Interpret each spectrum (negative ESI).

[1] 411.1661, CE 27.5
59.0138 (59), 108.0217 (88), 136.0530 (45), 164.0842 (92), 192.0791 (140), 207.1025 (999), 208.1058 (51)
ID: Ion C20H27O9-, likely [M-H]- of C20H28O9; structure open. Estimated probability 0.78.

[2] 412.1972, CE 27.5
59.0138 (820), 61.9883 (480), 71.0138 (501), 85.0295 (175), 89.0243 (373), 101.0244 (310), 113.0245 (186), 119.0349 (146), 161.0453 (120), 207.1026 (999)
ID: Ion formula C20H30NO8-; adduct and structure open. Estimated probability 0.95.

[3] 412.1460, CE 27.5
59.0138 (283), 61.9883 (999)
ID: Formula only (level 4): ion C15H26NO12-; adduct uncertain.

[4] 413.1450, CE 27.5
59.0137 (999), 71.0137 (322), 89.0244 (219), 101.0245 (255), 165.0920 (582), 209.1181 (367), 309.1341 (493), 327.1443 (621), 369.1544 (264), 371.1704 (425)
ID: Main product ions: 327.1443 C16H23O7-, 309.1341 C16H21O6-, 209.1181 C12H17O3-, 165.0920 C10H13O2-, 71.0137 C3H3O2-, 59.0137 C2H3O2-. Ion C19H25O10-, likely [M-H]- of C19H26O10; structure open. Estimated probability 0.96.
Candidates for C19H26O10 [M-H]-, with the chance of each: CC(CCc1ccc(O)cc1)OC1OC(COC(=O)CC(=O)O)C(O)C(O)C1O (in silico): 0.13; other: 0.87

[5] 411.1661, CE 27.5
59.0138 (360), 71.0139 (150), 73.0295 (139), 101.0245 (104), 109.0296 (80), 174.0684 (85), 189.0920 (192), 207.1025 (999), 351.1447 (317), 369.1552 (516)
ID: Peaks explained: 369.1552 C18H25O8-, 351.1447 C18H23O7-, 207.1025 C12H15O3-, 59.0138 C2H3O2-. Ion formula C20H27O9-; adduct and structure open. Estimated probability 1.00.

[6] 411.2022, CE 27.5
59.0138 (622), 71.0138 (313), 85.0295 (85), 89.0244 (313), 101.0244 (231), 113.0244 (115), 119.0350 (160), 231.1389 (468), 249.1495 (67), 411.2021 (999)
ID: Main product ions: 231.1389 C15H19O2-, 89.0244 C3H5O3-, 71.0138 C3H3O2-, 59.0138 C2H3O2-. Ion C21H31O8-, likely [M-H]- of C21H32O8; structure open. Estimated probability 0.99.

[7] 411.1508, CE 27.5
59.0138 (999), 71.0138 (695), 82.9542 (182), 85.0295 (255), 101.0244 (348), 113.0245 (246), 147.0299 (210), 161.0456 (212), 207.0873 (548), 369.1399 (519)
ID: Ion formula C16H27O12-; adduct and structure open. Class: Organooxygen compounds. Estimated probability 1.00.

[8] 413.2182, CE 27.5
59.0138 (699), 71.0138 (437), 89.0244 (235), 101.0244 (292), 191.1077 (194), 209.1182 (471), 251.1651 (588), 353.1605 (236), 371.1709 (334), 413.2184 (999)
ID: Ion C21H33O8-, likely [M-H]- of C21H34O8; structure open. Class: Prenol lipids. Estimated probability 0.92.

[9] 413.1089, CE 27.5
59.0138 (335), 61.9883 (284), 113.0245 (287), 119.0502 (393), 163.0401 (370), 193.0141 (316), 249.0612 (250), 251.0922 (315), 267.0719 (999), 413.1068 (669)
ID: Fragments: 267.0719 C9H15O9-, 119.0502 C8H7O-. Ion formula C18H21O11-; adduct and structure open. Estimated probability 1.00.

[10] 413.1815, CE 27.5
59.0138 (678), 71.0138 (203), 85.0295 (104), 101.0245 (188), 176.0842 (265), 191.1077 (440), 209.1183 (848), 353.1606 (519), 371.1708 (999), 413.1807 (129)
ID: Assigned ions: 371.1708 C18H27O8-, 209.1183 C12H17O3-, 59.0138 C2H3O2-. Ion formula C20H29O9-; adduct and structure open. Estimated probability 1.00.

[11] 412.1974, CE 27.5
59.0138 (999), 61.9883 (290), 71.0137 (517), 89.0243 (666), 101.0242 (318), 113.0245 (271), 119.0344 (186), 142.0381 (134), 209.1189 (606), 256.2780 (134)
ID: Ion formula C20H30NO8-; adduct and structure open. Estimated probability 0.95.

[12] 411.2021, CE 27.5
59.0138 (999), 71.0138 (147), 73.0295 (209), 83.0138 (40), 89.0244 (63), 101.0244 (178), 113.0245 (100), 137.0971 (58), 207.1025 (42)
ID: Ion C21H31O8-, likely [M-H]- of C21H32O8; structure open. Estimated probability 0.97.
Candidates for C21H32O8 [M-H]-, with the chance of each: CC(=O)OCC1OC(OC(C)C=CC2C(C)=CC(=O)CC2(C)C)C(O)C(O)C1O: 0.29; CC(=O)OC1C(OC(C)C=CC2C(C)=CC(=O)CC2(C)C)OC(CO)C(O)C1O (in silico): 0.03; other: 0.68

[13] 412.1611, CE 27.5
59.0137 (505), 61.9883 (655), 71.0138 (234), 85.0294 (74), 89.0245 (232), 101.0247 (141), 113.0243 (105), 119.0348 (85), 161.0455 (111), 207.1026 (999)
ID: Level 4: C19H26NO9-.

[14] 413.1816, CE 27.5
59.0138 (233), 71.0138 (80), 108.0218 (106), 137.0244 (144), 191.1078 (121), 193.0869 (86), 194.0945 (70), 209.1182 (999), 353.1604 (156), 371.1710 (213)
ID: Ion formula C20H29O9-; adduct and structure open. Estimated probability 1.00.

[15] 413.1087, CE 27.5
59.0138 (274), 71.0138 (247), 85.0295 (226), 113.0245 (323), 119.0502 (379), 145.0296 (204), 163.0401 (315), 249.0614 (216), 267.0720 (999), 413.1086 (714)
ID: Ion formula C18H21O11-; adduct and structure open. Estimated probability 1.00.

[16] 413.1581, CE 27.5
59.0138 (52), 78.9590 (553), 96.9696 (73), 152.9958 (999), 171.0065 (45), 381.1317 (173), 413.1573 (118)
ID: Ion formula C16H30O10P-; adduct and structure open. Class: Glycerophospholipids. Estimated probability 0.98.

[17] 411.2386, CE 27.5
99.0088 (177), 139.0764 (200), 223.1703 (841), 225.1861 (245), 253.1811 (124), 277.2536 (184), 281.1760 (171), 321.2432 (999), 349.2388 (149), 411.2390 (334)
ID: Ion C22H35O7-, likely [M-H]- of C22H36O7; structure open. Estimated probability 0.99.

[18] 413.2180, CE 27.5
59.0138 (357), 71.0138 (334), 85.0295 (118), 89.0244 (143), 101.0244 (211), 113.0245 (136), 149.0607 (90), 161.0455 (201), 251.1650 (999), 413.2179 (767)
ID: Fragments: 251.1650 C15H23O3-, 101.0244 C4H5O3-, 71.0138 C3H3O2-, 59.0138 C2H3O2-. Ion formula C21H33O8-; adduct and structure open. Class: Prenol lipids. Estimated probability 1.00.

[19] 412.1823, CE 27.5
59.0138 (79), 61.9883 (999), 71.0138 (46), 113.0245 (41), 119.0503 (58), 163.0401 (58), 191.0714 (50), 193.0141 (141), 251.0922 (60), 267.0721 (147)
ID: Level 4: C16H30NO11-.

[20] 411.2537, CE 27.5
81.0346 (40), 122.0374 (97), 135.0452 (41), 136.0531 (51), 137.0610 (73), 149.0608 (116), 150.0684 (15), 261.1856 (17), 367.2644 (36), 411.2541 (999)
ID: Peaks explained: 367.2644 C25H35O2-, 261.1856 C17H25O2-, 149.0608 C9H9O2-, 137.0610 C8H9O2-, 135.0452 C8H7O2-, 81.0346 C5H5O-. Ion C26H35O4-, likely [M-H]- of C26H36O4; structure open. Class: Phenols. Estimated probability 1.00.
Candidates for C26H36O4 [M-H]-, with the chance of each: COc1cc(O)cc(CCCC=CCCCCCCCc2cc(O)c(C)c(O)c2)c1 (in silico): 0.14; Oc1cc(O)cc(CCCCCC=CCCCCCCCc2cc(O)cc(O)c2)c1: 0.03; other: 0.83

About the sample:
Study organism: Ardisia japonica
Instrument: Q Exactive
Project: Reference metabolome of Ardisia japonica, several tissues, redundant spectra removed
